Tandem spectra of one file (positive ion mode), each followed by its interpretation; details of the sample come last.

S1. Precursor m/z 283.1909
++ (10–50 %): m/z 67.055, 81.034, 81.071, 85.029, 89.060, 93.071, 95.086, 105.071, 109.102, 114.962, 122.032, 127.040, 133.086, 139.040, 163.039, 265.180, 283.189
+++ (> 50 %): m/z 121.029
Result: Likely formula C16H26O4 ([M+H]+, ion C16H27O4+). Elutes at 14.5 min.
Assigned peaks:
67.055 = C5H7+
81.034 = C5H5O+
81.071 = C6H9+
85.029 = C4H5O2+ (loss of C12H22O2)
93.071 = C7H9+ (loss of C9H18O4)
95.086 = C7H11+ (loss of C9H16O4)
105.071 = C8H9+ (loss of C8H18O4)
109.102 = C8H13+ (loss of C8H14O4)
121.029 = C7H5O2+ (loss of C9H22O2)
127.040 = C6H7O3+ (loss of C10H20O)
139.040 = C7H7O3+ (loss of C9H20O)
283.189 = precursor

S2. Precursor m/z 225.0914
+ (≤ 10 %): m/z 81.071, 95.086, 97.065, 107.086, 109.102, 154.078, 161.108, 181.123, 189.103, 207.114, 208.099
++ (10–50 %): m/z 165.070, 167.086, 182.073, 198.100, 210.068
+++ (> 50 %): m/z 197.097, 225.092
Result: The ion is C15H13O2+. Elutes at 14.2 min.
Assigned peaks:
165.070 = C13H9+ (loss of C2H4O2)
167.086 = C13H11+ (loss of C2H2O2)
182.073 = C13H10O+•
197.097 = C14H13O+ (loss of CO)
210.068 = C14H10O2+•
225.092 = precursor

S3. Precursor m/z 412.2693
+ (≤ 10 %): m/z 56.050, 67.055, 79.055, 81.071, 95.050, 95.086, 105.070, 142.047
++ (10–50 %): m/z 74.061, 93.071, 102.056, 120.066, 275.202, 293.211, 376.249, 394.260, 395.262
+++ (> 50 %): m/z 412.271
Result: The ion is C22H38NO6+. Elutes at 14.4 min.
Assigned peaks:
56.050 = C3H6N+
67.055 = C5H7+
74.061 = C3H8NO+
79.055 = C6H7+
81.071 = C6H9+
93.071 = C7H9+
95.050 = C6H7O+
95.086 = C7H11+
102.056 = C4H8NO2+
105.070 = C8H9+
120.066 = C4H10NO3+
275.202 = C18H27O2+ (loss of C4H11NO4)
394.260 = C22H36NO5+ (loss of H2O)
412.271 = precursor

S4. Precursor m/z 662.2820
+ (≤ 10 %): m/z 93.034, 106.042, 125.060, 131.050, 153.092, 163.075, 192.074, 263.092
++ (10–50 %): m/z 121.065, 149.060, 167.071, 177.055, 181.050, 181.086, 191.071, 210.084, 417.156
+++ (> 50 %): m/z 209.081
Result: Likely formula C33H40O13 ([M+NH4]+, ion C33H44NO13+). Elutes at 14.2 min.
Assigned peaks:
93.034 = C6H5O+
121.065 = C8H9O+
125.060 = C7H9O2+
131.050 = C9H7O+
149.060 = C9H9O2+
153.092 = C9H13O2+
163.075 = C10H11O2+
167.071 = C9H11O3+
177.055 = C10H9O3+
181.050 = C9H9O4+
181.086 = C10H13O3+
191.071 = C11H11O3+
209.081 = C11H13O4+
263.092 = C14H15O5+
417.156 = C22H25O8+

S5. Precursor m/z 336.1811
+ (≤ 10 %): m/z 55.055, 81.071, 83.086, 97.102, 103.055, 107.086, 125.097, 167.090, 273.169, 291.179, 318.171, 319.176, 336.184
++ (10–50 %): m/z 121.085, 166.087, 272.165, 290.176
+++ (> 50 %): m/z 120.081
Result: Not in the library, but it fragments like 3-hydroxynonanoyl phenylalanine (CCCCCCC(O)CC(=O)NC(Cc1ccccc1)C(=O)O) offset by +13.9793 = +O -H2. So [M+H]+ of C18H25NO5. The scaffold is a hypothesis. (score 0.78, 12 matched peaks). Elutes at 14.4 min.
Assigned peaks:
55.055 = C4H7+
81.071 = C6H9+
97.102 = C7H13+
120.081 = C8H10N+
125.097 = C8H13O+
166.087 = C9H12NO2+ (loss of C9H14O3)
272.165 = C17H22NO2+ (loss of CH2O2 + H2O)
290.176 = C17H24NO3+ (loss of CH2O2)
318.171 = C18H24NO4+ (loss of H2O)
336.184 = precursor

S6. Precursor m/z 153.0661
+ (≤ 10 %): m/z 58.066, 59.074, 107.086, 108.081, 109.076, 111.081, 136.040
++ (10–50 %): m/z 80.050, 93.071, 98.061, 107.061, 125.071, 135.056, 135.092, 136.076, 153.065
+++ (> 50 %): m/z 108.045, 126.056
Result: The ion is C7H9N2O2+. Elutes at 14.3 min.
Assigned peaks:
80.050 = C5H6N+ (loss of C2H3NO2)
98.061 = C5H8NO+ (loss of C2HNO)
107.061 = C6H7N2+ (loss of CH2O2)
108.045 = C6H6NO+ (loss of CH3NO)
109.076 = C6H9N2+ (loss of CO2)
125.071 = C6H9N2O+ (loss of CO)
126.056 = C6H8NO2+ (loss of HCN)
135.056 = C7H7N2O+ (loss of H2O)
136.040 = C7H6NO2+ (loss of NH3)
153.065 = precursor

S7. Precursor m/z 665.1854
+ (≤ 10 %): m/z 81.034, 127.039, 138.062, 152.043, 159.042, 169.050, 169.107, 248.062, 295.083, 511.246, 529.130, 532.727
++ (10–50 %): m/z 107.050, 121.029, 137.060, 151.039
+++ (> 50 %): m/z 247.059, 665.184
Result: Likely formula C32H34O14 ([M+Na]+, ion C32H34NaO14+). Elutes at 14.5 min.
Assigned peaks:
81.034 = C5H5O+
107.050 = C7H7O+
121.029 = C7H5O2+
127.039 = C6H7O3+
137.060 = C8H9O2+
151.039 = C8H7O3+
159.042 = C8H8NaO2+
169.050 = C8H9O4+
247.059 = C11H12NaO5+
295.083 = C14H15O7+
665.184 = precursor

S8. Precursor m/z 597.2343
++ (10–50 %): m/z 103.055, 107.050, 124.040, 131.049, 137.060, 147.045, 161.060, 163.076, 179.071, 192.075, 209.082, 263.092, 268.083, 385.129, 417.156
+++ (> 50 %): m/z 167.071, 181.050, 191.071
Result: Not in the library, but it fragments like HDPP-syringaresinol (COc1cc(C(=O)C(CO)Oc2c(OC)cc(C3OCC4C(c5cc(OC)c(O)c(OC)c5)OCC34)cc2OC)cc(OC)c1O) offset by -46.0055 = -CH2O2. That gives C32H36O11 ([M+H]+). Treat the relationship as a lead only. Elutes at 14.4 min.
Assigned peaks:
103.055 = C8H7+
107.050 = C7H7O+
131.049 = C9H7O+
137.060 = C8H9O2+
161.060 = C10H9O2+
163.076 = C10H11O2+
167.071 = C9H11O3+
179.071 = C10H11O3+
181.050 = C9H9O4+
191.071 = C11H11O3+
209.082 = C11H13O4+
263.092 = C14H15O5+
385.129 = C21H21O7+
417.156 = C22H25O8+ (loss of C10H12O3)

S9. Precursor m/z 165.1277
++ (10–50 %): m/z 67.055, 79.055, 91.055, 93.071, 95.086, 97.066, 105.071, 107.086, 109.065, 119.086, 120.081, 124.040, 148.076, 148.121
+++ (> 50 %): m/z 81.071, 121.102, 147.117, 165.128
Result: Precursor ion composition C11H17O+; no structure assigned. Elutes at 14.6 min.
Assigned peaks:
67.055 = C5H7+ (loss of C6H10O)
79.055 = C6H7+ (loss of C5H10O)
81.071 = C6H9+ (loss of C5H8O)
91.055 = C7H7+ (loss of C4H10O)
93.071 = C7H9+ (loss of C4H8O)
95.086 = C7H11+ (loss of C4H6O)
97.066 = C6H9O+ (loss of C5H8)
105.071 = C8H9+ (loss of C3H8O)
107.086 = C8H11+ (loss of C3H6O)
109.065 = C7H9O+ (loss of C4H8)
119.086 = C9H11+ (loss of C2H6O)
121.102 = C9H13+ (loss of C2H4O)
147.117 = C11H15+ (loss of H2O)
165.128 = precursor

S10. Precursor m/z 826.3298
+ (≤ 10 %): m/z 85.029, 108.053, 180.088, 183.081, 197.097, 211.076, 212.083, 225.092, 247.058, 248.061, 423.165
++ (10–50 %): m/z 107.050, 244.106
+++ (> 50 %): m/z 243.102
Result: Likely formula C21H24O8 ([2M+NH4]+, ion C42H52NO16+). This ion alone may not settle the call. Elutes at 14.2 min.
Assigned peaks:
107.050 = C7H7O+
197.097 = C14H13O+
211.076 = C14H11O2+
225.092 = C15H13O2+
243.102 = C15H15O3+

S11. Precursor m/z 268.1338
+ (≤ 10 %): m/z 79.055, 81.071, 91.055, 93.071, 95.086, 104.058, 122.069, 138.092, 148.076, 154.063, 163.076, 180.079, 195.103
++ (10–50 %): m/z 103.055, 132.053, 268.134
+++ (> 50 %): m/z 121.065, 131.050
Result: The ion is C17H18NO2+. Likely class: Cinnamic acids and derivatives. Elutes at 14.4 min.
Assigned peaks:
93.071 = C7H9+ (loss of C10H9NO2)
103.055 = C8H7+ (loss of C9H11NO2)
121.065 = C8H9O+ (loss of C9H9NO)
131.050 = C9H7O+ (loss of C8H11NO)
268.134 = precursor

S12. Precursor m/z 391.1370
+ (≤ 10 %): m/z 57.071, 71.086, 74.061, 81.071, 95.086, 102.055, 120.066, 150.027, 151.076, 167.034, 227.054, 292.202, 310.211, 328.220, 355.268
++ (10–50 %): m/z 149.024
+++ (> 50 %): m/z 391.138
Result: Likely formula C18H24O8 ([M+Na]+, ion C18H24NaO8+). This ion alone may not settle the call. Elutes at 14.5 min.
Assigned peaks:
57.071 = C4H9+
71.086 = C5H11+
149.024 = C8H5O3+
167.034 = C8H7O4+
227.054 = C8H12NaO6+ (loss of C10H12O2)
391.138 = precursor

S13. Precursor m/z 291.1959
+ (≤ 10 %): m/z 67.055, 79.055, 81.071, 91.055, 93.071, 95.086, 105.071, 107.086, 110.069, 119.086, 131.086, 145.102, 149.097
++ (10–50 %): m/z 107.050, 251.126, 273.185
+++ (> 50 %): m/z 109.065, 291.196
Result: The ion is C18H27O3+. Elutes at 14.6 min.
Assigned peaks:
67.055 = C5H7+
79.055 = C6H7+
81.071 = C6H9+
91.055 = C7H7+
93.071 = C7H9+ (loss of C11H18O3)
95.086 = C7H11+ (loss of C11H16O3)
105.071 = C8H9+ (loss of C10H18O3)
107.050 = C7H7O+ (loss of C11H20O2)
107.086 = C8H11+ (loss of C10H16O3)
109.065 = C7H9O+ (loss of C11H18O2)
119.086 = C9H11+ (loss of C9H16O3)
131.086 = C10H11+ (loss of C8H16O3)
145.102 = C11H13+ (loss of C7H14O3)
149.097 = C10H13O+ (loss of C8H14O2)
273.185 = C18H25O2+ (loss of H2O)
291.196 = precursor

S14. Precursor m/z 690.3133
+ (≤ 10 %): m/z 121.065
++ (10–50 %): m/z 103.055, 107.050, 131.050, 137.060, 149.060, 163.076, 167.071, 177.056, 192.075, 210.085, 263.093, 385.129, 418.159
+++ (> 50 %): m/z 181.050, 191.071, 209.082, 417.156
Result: Likely formula C35H44O13 ([M+NH4]+, ion C35H48NO13+). Elutes at 14.2 min.
Assigned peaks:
103.055 = C8H7+
107.050 = C7H7O+
121.065 = C8H9O+
131.050 = C9H7O+
137.060 = C8H9O2+
149.060 = C9H9O2+
163.076 = C10H11O2+
167.071 = C9H11O3+
177.056 = C10H9O3+
181.050 = C9H9O4+
191.071 = C11H11O3+
209.082 = C11H13O4+
263.093 = C14H15O5+
385.129 = C21H21O7+
417.156 = C22H25O8+

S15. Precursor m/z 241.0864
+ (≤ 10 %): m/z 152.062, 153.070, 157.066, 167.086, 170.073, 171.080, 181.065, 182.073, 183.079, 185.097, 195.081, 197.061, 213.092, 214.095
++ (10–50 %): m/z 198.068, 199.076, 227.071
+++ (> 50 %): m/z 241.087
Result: The ion is C15H13O3+. Elutes at 14.3 min.
Assigned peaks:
153.070 = C12H9+ (loss of C3H4O3)
157.066 = C11H9O+ (loss of C4H4O2)
181.065 = C13H9O+ (loss of C2H4O2)
182.073 = C13H10O+•
185.097 = C13H13O+ (loss of C2O2)
195.081 = C14H11O+ (loss of CH2O2)
197.061 = C13H9O2+ (loss of C2H4O)
198.068 = C13H10O2+•
199.076 = C13H11O2+ (loss of C2H2O)
213.092 = C14H13O2+ (loss of CO)
227.071 = C14H11O3+ (loss of CH2)
241.087 = precursor
Structure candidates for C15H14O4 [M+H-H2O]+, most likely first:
Isorhapontigenin, COc1cc(C=Cc2cc(O)cc(O)c2)ccc1O 0.29
Rhapontigenin, COc1ccc(C=Cc2cc(O)cc(O)c2)cc1O 0.11
COC1=CC(=O)CC12CCc1cccc(O)c1C2=O 0.07
COC1=CC(=O)CC2C=Cc3cccc(O)c3C12O 0.04
Plicatol C, COc1cc(O)cc2c1-c1c(O)cccc1C(O)C2 0.03
none of these 0.46

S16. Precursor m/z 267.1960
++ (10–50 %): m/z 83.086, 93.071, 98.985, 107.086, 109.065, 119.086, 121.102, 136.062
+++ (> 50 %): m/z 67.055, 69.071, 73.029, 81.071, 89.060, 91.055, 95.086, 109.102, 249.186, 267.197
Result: The ion is C16H27O3+. Elutes at 14.3 min.
Assigned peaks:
67.055 = C5H7+
69.071 = C5H9+ (loss of C11H18O3)
73.029 = C3H5O2+ (loss of C13H22O)
81.071 = C6H9+ (loss of C10H18O3)
83.086 = C6H11+ (loss of C10H16O3)
91.055 = C7H7+ (loss of C9H20O3)
93.071 = C7H9+ (loss of C9H18O3)
95.086 = C7H11+ (loss of C9H16O3)
107.086 = C8H11+ (loss of C8H16O3)
109.065 = C7H9O+ (loss of C9H18O2)
109.102 = C8H13+ (loss of C8H14O3)
119.086 = C9H11+ (loss of C7H16O3)
121.102 = C9H13+ (loss of C7H14O3)
249.186 = C16H25O2+ (loss of H2O)
267.197 = precursor

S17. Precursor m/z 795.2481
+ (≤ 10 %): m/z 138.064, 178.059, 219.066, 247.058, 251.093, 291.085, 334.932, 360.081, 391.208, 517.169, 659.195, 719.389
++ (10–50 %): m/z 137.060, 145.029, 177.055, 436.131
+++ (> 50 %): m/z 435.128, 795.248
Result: Likely formula C38H44O17 ([M+Na]+, ion C38H44NaO17+). Elutes at 14.2 min.
Assigned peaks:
137.060 = C8H9O2+
145.029 = C9H5O2+
177.055 = C10H9O3+
247.058 = C11H12NaO5+
251.093 = C13H15O5+
291.085 = C13H16NaO6+
391.208 = C29H27O+
435.128 = C19H24NaO10+
795.248 = precursor

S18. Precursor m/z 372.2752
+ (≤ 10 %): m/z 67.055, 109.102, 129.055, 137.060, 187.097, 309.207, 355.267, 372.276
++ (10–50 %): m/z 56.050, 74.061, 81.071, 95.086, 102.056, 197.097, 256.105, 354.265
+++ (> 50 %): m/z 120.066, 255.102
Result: Likely formula C20H37NO5 ([M+H]+, ion C20H38NO5+). Likely class: Carboxylic acids and derivatives. Elutes at 14.2 min.
Assigned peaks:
56.050 = C3H6N+
67.055 = C5H7+
74.061 = C3H8NO+
81.071 = C6H9+
95.086 = C7H11+
102.056 = C4H8NO2+
109.102 = C8H13+
120.066 = C4H10NO3+
129.055 = C6H9O3+
137.060 = C8H9O2+
187.097 = C9H15O4+ (loss of C11H23NO)
197.097 = C14H13O+ (loss of C6H25NO4)
309.207 = C18H29O4+ (loss of C2H9NO)
354.265 = C20H36NO4+ (loss of H2O)
372.276 = precursor

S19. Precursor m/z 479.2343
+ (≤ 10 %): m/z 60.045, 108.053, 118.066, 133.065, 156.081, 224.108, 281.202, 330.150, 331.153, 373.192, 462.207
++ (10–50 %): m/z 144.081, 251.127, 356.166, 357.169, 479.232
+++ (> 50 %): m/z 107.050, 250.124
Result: Likely formula C31H30N2O3 ([M+H]+, ion C31H31N2O3+). Elutes at 14.5 min.
Assigned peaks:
107.050 = C7H7O+
118.066 = C8H8N+
133.065 = C9H9O+
144.081 = C10H10N+
156.081 = C11H10N+
224.108 = C15H14NO+
250.124 = C17H16NO+
330.150 = C22H20NO2+ (loss of C9H11NO)
356.166 = C24H22NO2+ (loss of C7H9NO)
479.232 = precursor

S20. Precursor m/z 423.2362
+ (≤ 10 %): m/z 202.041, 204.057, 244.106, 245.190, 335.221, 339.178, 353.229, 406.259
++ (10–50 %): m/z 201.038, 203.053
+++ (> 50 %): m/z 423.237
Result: Likely formula C21H36O7 ([M+Na]+, ion C21H36NaO7+). Elutes at 14.3 min.
Assigned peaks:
201.038 = C6H10NaO6+
203.053 = C6H12NaO6+
335.221 = C18H32NaO4+ (loss of C3H4O3)
423.237 = precursor

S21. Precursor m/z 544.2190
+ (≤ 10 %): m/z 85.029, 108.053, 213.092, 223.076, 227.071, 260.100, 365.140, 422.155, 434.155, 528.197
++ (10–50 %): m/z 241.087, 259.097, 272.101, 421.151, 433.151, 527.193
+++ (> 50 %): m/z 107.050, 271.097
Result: Likely formula C28H30O10 ([M+NH4]+, ion C28H34NO10+). Elutes at 14.3 min.
Assigned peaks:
85.029 = C4H5O2+
107.050 = C7H7O+
213.092 = C14H13O2+
223.076 = C15H11O2+
241.087 = C15H13O3+
259.097 = C15H15O4+
271.097 = C16H15O4+
365.140 = C22H21O5+ (loss of C6H13NO5)
421.151 = C21H25O9+ (loss of C7H9NO)
433.151 = C22H25O9+ (loss of C6H9NO)
527.193 = C28H31O10+ (loss of NH3)

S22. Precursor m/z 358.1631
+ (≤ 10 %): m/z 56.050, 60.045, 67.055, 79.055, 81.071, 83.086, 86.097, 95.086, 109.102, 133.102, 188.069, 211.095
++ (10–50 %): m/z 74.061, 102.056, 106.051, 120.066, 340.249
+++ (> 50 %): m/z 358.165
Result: Likely formula C18H25NO5 ([M+Na]+, ion C18H25NNaO5+). Likely class: Carboxylic acids and derivatives. Elutes at 14.5 min.
Assigned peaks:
56.050 = C3H6N+
60.045 = C2H6NO+
67.055 = C5H7+
74.061 = C3H8NO+
79.055 = C6H7+
81.071 = C6H9+
83.086 = C6H11+
86.097 = C5H12N+
95.086 = C7H11+
102.056 = C4H8NO2+
106.051 = C3H8NO3+
109.102 = C8H13+
120.066 = C4H10NO3+
133.102 = C10H13+
188.069 = C9H11NNaO2+ (loss of C9H14O3)
211.095 = C9H16NaO4+ (loss of C9H9NO)
358.165 = precursor
Structure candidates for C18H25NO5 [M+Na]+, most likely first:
9-[[(1S)-1-carboxy-2-phenylethyl]amino]-9-oxononanoic acid, O=C(O)CCCCCCCC(=O)NC(Cc1ccccc1)C(=O)O (in silico) 0.10
none of these 0.90

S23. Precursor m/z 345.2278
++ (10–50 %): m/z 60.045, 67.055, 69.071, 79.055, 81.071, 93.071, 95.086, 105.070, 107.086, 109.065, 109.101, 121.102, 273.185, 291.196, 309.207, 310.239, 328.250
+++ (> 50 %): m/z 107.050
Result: Likely formula C18H32O6 ([M+H]+, ion C18H33O6+). Elutes at 14.2 min.
Assigned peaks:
67.055 = C5H7+
69.071 = C5H9+
79.055 = C6H7+
81.071 = C6H9+
93.071 = C7H9+
95.086 = C7H11+
105.070 = C8H9+
107.050 = C7H7O+
107.086 = C8H11+
109.065 = C7H9O+
109.101 = C8H13+
121.102 = C9H13+
291.196 = C18H27O3+ (loss of 3 H2O)
309.207 = C18H29O4+ (loss of 2 H2O)

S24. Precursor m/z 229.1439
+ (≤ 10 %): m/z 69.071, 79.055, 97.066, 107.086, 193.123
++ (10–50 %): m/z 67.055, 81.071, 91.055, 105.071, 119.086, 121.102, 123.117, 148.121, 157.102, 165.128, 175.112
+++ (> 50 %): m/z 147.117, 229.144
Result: C12H20O4, seen as [M+H]+: FA 12:2;O2. Elutes at 14.5 min.
Assigned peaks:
67.055 = C5H7+ (loss of C7H14O4)
69.071 = C5H9+ (loss of C7H12O4)
79.055 = C6H7+ (loss of C6H14O4)
81.071 = C6H9+ (loss of C6H12O4)
91.055 = C7H7+ (loss of C5H14O4)
97.066 = C6H9O+ (loss of C6H12O3)
105.071 = C8H9+ (loss of C4H12O4)
107.086 = C8H11+ (loss of C4H10O4)
119.086 = C9H11+ (loss of C3H10O4)
121.102 = C9H13+ (loss of C3H8O4)
123.117 = C9H15+ (loss of C3H6O4)
147.117 = C11H15+ (loss of CH6O4)
157.102 = C12H13+ (loss of H8O4)
165.128 = C11H17O+ (loss of CH2O2 + H2O)
175.112 = C12H15O+ (loss of 3 H2O)
193.123 = C12H17O2+ (loss of 2 H2O)
229.144 = precursor

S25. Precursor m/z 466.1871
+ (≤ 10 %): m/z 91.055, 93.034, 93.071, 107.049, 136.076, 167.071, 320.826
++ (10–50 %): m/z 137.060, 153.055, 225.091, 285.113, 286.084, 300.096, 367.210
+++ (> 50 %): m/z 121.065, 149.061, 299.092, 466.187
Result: The ion is C26H28NO7+. Elutes at 14.5 min.
Assigned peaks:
91.055 = C7H7+
93.034 = C6H5O+
93.071 = C7H9+
107.049 = C7H7O+
121.065 = C8H9O+
136.076 = C8H10NO+
137.060 = C8H9O2+
149.061 = C9H9O2+
153.055 = C8H9O3+
167.071 = C9H11O3+
225.091 = C15H13O2+
285.113 = C17H17O4+ (loss of C9H11NO3)
286.084 = C16H14O5+•
299.092 = C17H15O5+ (loss of C9H13NO2)
466.187 = precursor

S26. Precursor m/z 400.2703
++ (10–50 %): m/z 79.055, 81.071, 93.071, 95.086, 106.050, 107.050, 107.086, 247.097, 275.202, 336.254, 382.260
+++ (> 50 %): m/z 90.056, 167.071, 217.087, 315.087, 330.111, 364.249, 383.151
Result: The ion is C21H38NO6+. Elutes at 14.4 min.
Assigned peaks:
79.055 = C6H7+
81.071 = C6H9+
90.056 = C3H8NO2+
93.071 = C7H9+
95.086 = C7H11+
106.050 = C3H8NO3+
107.050 = C7H7O+
107.086 = C8H11+
167.071 = C9H11O3+
217.087 = C13H13O3+ (loss of C8H25NO3)
275.202 = C18H27O2+ (loss of C3H11NO4)
336.254 = C20H34NO3+ (loss of CH2O2 + H2O)
364.249 = C21H34NO4+ (loss of 2 H2O)
382.260 = C21H36NO5+ (loss of H2O)

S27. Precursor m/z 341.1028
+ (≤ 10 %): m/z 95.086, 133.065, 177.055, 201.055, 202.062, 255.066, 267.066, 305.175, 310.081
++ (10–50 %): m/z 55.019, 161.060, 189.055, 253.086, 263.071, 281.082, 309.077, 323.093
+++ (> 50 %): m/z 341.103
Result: The ion is C19H17O6+. Elutes at 14.5 min.
Assigned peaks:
55.019 = C3H3O+
95.086 = C7H11+
133.065 = C9H9O+
161.060 = C10H9O2+ (loss of C9H8O4)
177.055 = C10H9O3+ (loss of C9H8O3)
189.055 = C11H9O3+ (loss of C8H8O3)
201.055 = C12H9O3+ (loss of C7H8O3)
255.066 = C15H11O4+ (loss of C4H6O2)
263.071 = C17H11O3+ (loss of C2H6O3)
267.066 = C16H11O4+ (loss of C3H6O2)
281.082 = C17H13O4+ (loss of C2H4O2)
309.077 = C18H13O5+ (loss of CH4O)
323.093 = C19H15O5+ (loss of H2O)
341.103 = precursor

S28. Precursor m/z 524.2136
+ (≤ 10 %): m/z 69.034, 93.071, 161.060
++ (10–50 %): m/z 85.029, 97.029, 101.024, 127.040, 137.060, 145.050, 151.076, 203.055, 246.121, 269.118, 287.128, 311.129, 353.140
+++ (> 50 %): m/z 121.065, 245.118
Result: Likely formula C25H30O11 ([M+NH4]+, ion C25H34NO11+). Elutes at 14.2 min.
Assigned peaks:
69.034 = C4H5O+
85.029 = C4H5O2+
93.071 = C7H9+
97.029 = C5H5O2+
101.024 = C4H5O3+
121.065 = C8H9O+
127.040 = C6H7O3+
137.060 = C8H9O2+
145.050 = C6H9O4+
151.076 = C9H11O2+
161.060 = C10H9O2+
245.118 = C15H17O3+
269.118 = C17H17O3+
287.128 = C17H19O4+
311.129 = C19H19O4+
Structure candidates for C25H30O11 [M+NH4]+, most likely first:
COC(=O)CC(=O)OCC1OC(Oc2cc(CCc3cccc(O)c3)cc(OC)c2)C(O)C(O)C1O (in silico) 0.14
none of these 0.86

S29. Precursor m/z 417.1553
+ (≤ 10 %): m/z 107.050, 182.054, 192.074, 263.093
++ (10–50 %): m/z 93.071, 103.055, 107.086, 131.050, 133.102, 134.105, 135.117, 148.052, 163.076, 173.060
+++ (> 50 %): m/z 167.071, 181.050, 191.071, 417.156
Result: The ion is C22H25O8+. Elutes at 14.2 min.
Assigned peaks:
93.071 = C7H9+
103.055 = C8H7+
107.050 = C7H7O+
107.086 = C8H11+
131.050 = C9H7O+
133.102 = C10H13+
135.117 = C10H15+
148.052 = C9H8O2+•
163.076 = C10H11O2+
167.071 = C9H11O3+
173.060 = C11H9O2+
181.050 = C9H9O4+
191.071 = C11H11O3+
263.093 = C14H15O5+ (loss of C8H10O3)
417.156 = precursor

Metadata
Organism or sample type: Cyrtopodium glutiniferum
Mass spectrometer: Q Exactive Plus
Preparation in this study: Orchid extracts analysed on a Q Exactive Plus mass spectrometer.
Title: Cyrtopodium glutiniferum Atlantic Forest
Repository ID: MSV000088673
